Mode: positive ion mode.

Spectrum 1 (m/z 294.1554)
120.0812 169 C8H10N+
136.0761 131 C8H10NO+
143.0580 102
149.0465 154
161.0696 128
164.1081 101 C10H14NO+
166.0727 999 C5H12NO5+
212.1286 271 C11H18NO3+ (CH6O4 lost)
230.1391 619 C11H20NO4+ (CH2O2 + H2O lost)
258.1347 289 C12H20NO5+ (2 H2O lost)
Call: C12H24NO7+; most likely C12H23NO7 as [M+H]+. No structure assigned. Elutes at 0.4 min.
Candidates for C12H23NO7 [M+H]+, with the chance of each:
- CC(C)CC(NC(C=O)C(O)C(O)C(O)CO)C(=O)O, p=39%
- CC(C)CC(NCC(=O)C(O)C(O)C(O)CO)C(=O)O, p=6%
- CC(C)(C)C(N)C(=O)OCC(=O)C(O)C(O)C(O)CO, p=5%
- something else, p=50%

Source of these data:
Organism or sample type: Mus musculus
Mass spectrometer: maXis
This injection: sex: female; material: feces; treatment: Salmonella infection; health: healthy; extract: 50% methanol; time: day 0; method: C18 reverse phase, positive ESI, Bruker maXis Impact
Study: SEED - Mouse Fecal Samples
Keywords: mouse, fecal, CMI, SEED
MassIVE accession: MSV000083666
